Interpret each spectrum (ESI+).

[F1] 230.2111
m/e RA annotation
230.2108 54 precursor
203.0680 5
153.0539 6
140.9998 5
125.0594 10
88.0754 100
69.0698 7 C5H9+
57.0700 16 C4H9+
Interpretation: Ion formula C13H28NO2+; adduct and structure open. RT 2.6 min.

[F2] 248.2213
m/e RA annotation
248.2212 16 precursor
106.0859 100 C4H12NO2+
88.0754 8 C4H10NO+
57.0700 7 C4H9+
Interpretation: Ion formula C13H30NO3+; adduct and structure open. Likely class: Organonitrogen compounds. RT 2.6 min.

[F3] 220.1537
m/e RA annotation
203.0692 5
193.0848 4
175.0749 9
111.0437 9 C6H7O2+
104.0703 8 C4H10NO2+
90.9764 6
86.0598 100 C4H8NO+
76.0755 8 C3H10NO+
69.0334 7 C4H5O+
59.0492 22 C3H7O+
58.0652 13 C3H8N+
Interpretation: Ion formula C10H22NO4+; adduct and structure open. RT 2.1 min.

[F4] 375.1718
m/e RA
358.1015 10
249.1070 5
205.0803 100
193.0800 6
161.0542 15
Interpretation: Unassigned. RT 0.6 min.

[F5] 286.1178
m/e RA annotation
286.1177 69 precursor
269.0804 9
268.1071 20 C15H14N3O2+ (loss of H2O)
245.0242 5
243.0954 7
242.0916 100 C13H12N3O2+ (loss of C2H4O)
241.0967 9 C14H13N2O2+ (loss of CH3NO)
240.1118 7 C14H14N3O+ (loss of CH2O2)
225.1016 6 C14H13N2O+ (loss of CH3NO2)
224.0810 5 C13H10N3O+ (loss of C2H6O2)
212.0811 17 C12H10N3O+ (loss of C3H6O2)
197.1068 6 C13H13N2+ (loss of C2H3NO3)
185.0704 15 C11H9N2O+
158.0595 23 C10H8NO+
157.0756 15 C10H9N2+
155.0599 6 C10H7N2+
139.0727 5
130.0648 50 C9H8N+
129.0654 5 C5H9N2O2+
125.0342 44 C5H5N2O2+
118.0648 44 C8H8N+
113.0593 25 C6H9O2+
97.0393 10 C4H5N2O+
Interpretation: Ion C15H16N3O3+, likely [M+H]+ of C15H15N3O3; structure open. RT 1.6 min.
Structure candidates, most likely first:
- CC(O)C1NC(=O)C(=Cc2c[nH]c3ccccc23)NC1=O as [M+H]+ (in silico): 11%
- CC(O)C1NC(=O)C2CC3(O)c4ccccc4NC3N2C1=O as [M+H-H2O]+: 5%
- 3-(3-hydroxypropylamino)-4-(1H-indol-3-yl)pyrrole-2,5-dione, O=C1NC(=O)C(c2c[nH]c3ccccc23)=C1NCCCO as [M+H]+: 4%
- none of these: 80%

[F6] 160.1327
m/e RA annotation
160.1326 18 precursor
142.1222 11 C8H16NO+ (loss of H2O)
138.0338 4
119.1257 5
118.1222 100 C6H16NO+ (loss of C2H2O)
100.1118 16 C6H14N+ (loss of C2H4O2)
83.0853 24 C6H11+ (loss of C2H7NO2)
60.0445 5 C2H6NO+
55.0544 10 C4H7+
Interpretation: Ion formula C8H18NO2+; adduct and structure open. RT 2.1 min.

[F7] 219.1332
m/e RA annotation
219.1339 27 precursor
202.1082 7
201.1232 10 C9H17N2O3+ (loss of H2O)
201.0904 6
201.0540 17
195.9446 13
191.0699 22
184.0968 7 C9H14NO3+ (loss of H2O + NH3)
177.9348 11
177.0887 5
174.0545 4
173.1280 56 C8H17N2O2+ (loss of CH2O2)
173.0962 7
173.0588 5
172.9528 7
172.9294 8
163.0750 7
160.0749 8
159.0913 6
144.1015 23
132.1016 92 C6H14NO2+ (loss of C3H5NO2)
126.0910 7 C7H12NO+ (loss of C2H7NO3)
119.0600 5
113.0594 7
100.0754 8
99.0438 8
90.0547 23 C3H8NO2+
87.0549 4 C3H7N2O+
86.0962 62 C5H12N+
85.0648 5
81.0699 6
81.0333 6
70.0650 6 C4H8N+
69.0334 8
60.0445 100 C2H6NO+
58.0653 13
Interpretation: C9H18N2O4, [M+H]+: Serylleucine or an isomer (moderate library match). CC(C)CC(NC(=O)C(N)CO)C(=O)O. Class: Organic acids and derivatives > Carboxylic acids and derivatives. RT 0.5 min.

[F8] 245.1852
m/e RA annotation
245.1858 6 precursor
227.1261 5
210.1201 5
209.1166 16
191.1061 6
168.1094 5
167.1062 36 C10H15O2+ (loss of C2H10N2O)
163.1112 5 C11H15O+ (loss of CH10N2O2)
149.0957 16 C10H13O+ (loss of C2H12N2O2)
131.0852 7 C10H11+
86.0962 100 C5H12N+
Interpretation: Ion C12H25N2O3+, likely [M+H]+ of C12H24N2O3; structure open. Likely class: Carboxylic acids and derivatives. RT 2.2 min.
Structure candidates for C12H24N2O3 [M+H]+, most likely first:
- H-Leu-Ile-OH, CCC(C)C(NC(=O)C(N)CC(C)C)C(=O)O: 7%
- Leucylleucine, CC(C)CC(N)C(=O)NC(CC(C)C)C(=O)O: 5%
- Isoleucylisoleucine, CCC(C)C(N)C(=O)NC(C(=O)O)C(C)CC: 5%
- none of these: 83%

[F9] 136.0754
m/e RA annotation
136.0751 33 precursor
127.0386 12
109.0281 16
92.0573 5
91.0540 100 C7H7+ (loss of CH3NO)
79.0540 5 C6H7+ (loss of C2H3NO)
Interpretation: Ion formula C8H10NO+; adduct and structure open. RT 1.8 min.

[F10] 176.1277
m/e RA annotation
151.0722 6
139.0723 9
125.0022 9
101.0595 4 C5H9O2+ (loss of C3H9NO)
100.0754 100 C5H10NO+ (loss of C3H8O2)
58.0653 30 C3H8N+
Interpretation: Ion C8H18NO3+, likely [M+H]+ of C8H17NO3; structure open. RT 0.6 min.

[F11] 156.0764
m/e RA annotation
156.0763 23 precursor
139.0725 7
128.1067 6
127.0724 19
110.0710 100 C5H8N3+ (loss of CH2O2)
95.0602 7 C5H7N2+ (loss of CH3NO2)
58.0653 18 C3H8N+ (loss of C3H2N2O2)
Interpretation: Ion C6H10N3O2+, likely [M+H]+ of C6H9N3O2; structure open. RT 0.3 min.
Structure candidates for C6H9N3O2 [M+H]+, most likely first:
- histidine, NC(Cc1c[nH]cn1)C(=O)O: 48%
- none of these: 52%

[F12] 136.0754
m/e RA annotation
136.0753 32 precursor
127.0386 7
109.0281 8
92.0573 6
91.0540 100 C7H7+ (loss of CH3NO)
Interpretation: Ion formula C8H10NO+; adduct and structure open. RT 1.4 min.

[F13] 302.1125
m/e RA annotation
285.0748 29
284.1017 17 C15H14N3O3+ (loss of H2O)
273.0750 7
267.0763 5 C15H11N2O3+ (loss of H2O + NH3)
261.0752 10
258.0869 7 C13H12N3O3+ (loss of C2H4O)
257.0793 11
242.0921 6 C13H12N3O2+ (loss of C2H4O2)
229.0848 21 C14H13O3+ (loss of CH3N3O)
225.0652 5 C13H9N2O2+ (loss of C2H7NO2)
185.0706 17 C11H9N2O+
183.0551 9 C11H7N2O+
157.0755 16 C10H9N2+
157.0604 12 C6H9N2O3+
156.1014 7
146.0596 22 C9H8NO+
139.0499 54 C6H7N2O2+
131.0679 6
130.0648 100 C9H8N+
123.1166 16
118.0647 10 C8H8N+
102.0911 52
81.0696 4 C6H9+
62.0601 5 C2H8NO+
Interpretation: Ion C15H16N3O4+, likely [M+H]+ of C15H15N3O4; structure open. RT 1.7 min.

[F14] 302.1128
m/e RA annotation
302.1122 17 precursor
285.0743 58
284.1024 41 C15H14N3O3+ (loss of H2O)
283.1075 11
273.0742 12 C13H11N3O4+•
267.0756 13 C15H11N2O3+ (loss of H2O + NH3)
261.0749 25
259.0937 6
258.0865 48 C13H12N3O3+ (loss of C2H4O)
257.0789 17 C13H11N3O3+•
256.1025 9
240.0750 14
239.0799 7 C14H11N2O2+ (loss of CH5NO2)
230.0916 7 C12H12N3O2+ (loss of C3H4O2)
229.0842 27 C12H11N3O2+•
202.0966 6 C11H12N3O+
195.0915 7 C13H11N2+
185.0703 38 C11H9N2O+
183.0550 10 C11H7N2O+
171.0759 15 C7H11N2O3+
159.0917 8 C10H11N2+
157.0754 23 C10H9N2+
157.0603 29 C6H9N2O3+
153.0652 7 C7H9N2O2+
151.0722 12
146.0594 48 C9H8NO+
139.0498 100 C6H7N2O2+
134.0596 7 C8H8NO+
132.0443 19 C8H6NO+
130.0647 38 C9H8N+
123.1163 34
118.0647 13 C8H8N+
111.0548 7 C5H7N2O+
102.0910 88
81.0696 12 C6H9+
62.0601 7 C2H8NO+
Interpretation: Ion C15H16N3O4+, likely [M+H]+ of C15H15N3O4; structure open. RT 2.5 min.

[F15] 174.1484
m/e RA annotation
174.1484 100 precursor
158.0920 3
157.1413 1
156.1379 17 C9H18NO+ (loss of H2O)
151.9371 2
138.1275 1 C9H16N+ (loss of 2 H2O)
132.1016 1
131.9740 1
130.0972 4
129.1019 1
128.1066 1 C7H14NO+ (loss of C2H6O)
116.1067 5 C6H14NO+ (loss of C3H6O)
116.0703 9 C5H10NO2+ (loss of C4H10)
114.0911 3 C6H12NO+ (loss of C3H8O)
114.0547 1
113.9634 2
112.0867 1
98.0962 11 C6H12N+ (loss of C3H8O2)
96.0806 1 C6H10N+ (loss of C3H10O2)
86.0961 1 C5H12N+ (loss of C4H8O2)
86.0599 1 C4H8NO+ (loss of C5H12O)
84.0805 1 C5H10N+ (loss of C4H10O2)
81.0697 1 C6H9+ (loss of C3H11NO2)
72.0806 4 C4H10N+
70.0650 11 C4H8N+
69.0698 1 C5H9+
60.0557 10
59.0492 2 C3H7O+
58.0653 1 C3H8N+
55.0544 1 C4H7+
Interpretation: Ion formula C9H20NO2+; adduct and structure open. RT 0.3 min.

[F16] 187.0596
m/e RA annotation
187.0598 22 precursor
169.0490 100 C8H9O4+ (loss of H2O)
141.0542 39 C7H9O3+ (loss of CH2O2)
123.0800 4
102.0911 23
102.0547 17
85.0282 12 C4H5O2+
70.0650 6
57.0700 23 C4H9+
Interpretation: Ion C8H11O5+, likely [M+H]+ of C8H10O5; structure open. RT 0.5 min.

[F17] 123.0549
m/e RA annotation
123.0549 100 precursor
105.0696 2
96.0441 6 C5H6NO+ (loss of HCN)
95.0489 10
94.0649 4
88.0229 26
81.0697 2
80.0492 10 C5H6N+ (loss of HNCO)
79.0177 46 C5H3O+ (loss of CH4N2)
70.0124 7
67.0542 3 C5H7+ (loss of CN2O)
56.9649 16
Interpretation: Ion C6H7N2O+, likely [M+H]+ of C6H6N2O; structure open. Likely class: Pyridines and derivatives. RT 1.0 min.
Structure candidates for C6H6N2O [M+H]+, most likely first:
- Nicotinamide, NC(=O)c1cccnc1: 20%
- none of these: 80%

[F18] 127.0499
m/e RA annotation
127.0497 100 precursor
110.0598 2
110.0234 14 C5H4NO2+ (loss of NH3)
109.1010 1
109.0646 2
109.0394 4 C5H5N2O+ (loss of H2O)
109.0281 3
100.0754 2
99.0438 1
98.0597 1
96.0077 4 C4H2NO2+ (loss of CH5N)
85.0645 1
85.0507 5
85.0282 1 C4H5O2+ (loss of CH2N2)
84.9595 1
84.0442 5 C4H6NO+ (loss of HNCO)
83.0489 1
82.0649 3
82.0284 1 C4H4NO+ (loss of CH3NO)
81.0697 5
81.0333 2
79.0540 1
71.0490 1 C4H7O+ (loss of CN2O)
70.0285 1 C3H4NO+ (loss of C2H3NO)
69.0333 1 C4H5O+ (loss of CH2N2O)
67.0541 1
67.0178 3 C4H3O+ (loss of CH4N2O)
57.0336 1 C3H5O+ (loss of C2H2N2O)
56.0496 1 C3H6N+ (loss of C2HNO2)
55.0544 1 C4H7+ (loss of CN2O2)
53.0388 1 C4H5+ (loss of CH2N2O2)
Interpretation: Ion C5H7N2O2+, likely [M+H]+ of C5H6N2O2; structure open. RT 0.4 min.
Structure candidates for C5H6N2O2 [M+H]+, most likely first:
- Thymine, Cc1cnc(O)nc1O: 15%
- none of these: 85%

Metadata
Sample origin: Alternaria
MS platform: Q Exactive
Preparation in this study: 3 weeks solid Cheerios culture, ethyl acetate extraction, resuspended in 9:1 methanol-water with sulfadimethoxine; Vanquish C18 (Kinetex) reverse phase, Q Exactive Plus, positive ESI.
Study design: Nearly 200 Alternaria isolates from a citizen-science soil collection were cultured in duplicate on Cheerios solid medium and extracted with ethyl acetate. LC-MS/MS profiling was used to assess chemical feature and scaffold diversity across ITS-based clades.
Material: fungal culture extract
Time: 3 weeks
Method: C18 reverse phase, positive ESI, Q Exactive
Extract: ethyl acetate
Title: Chemical and Genetic Fungal Diversity
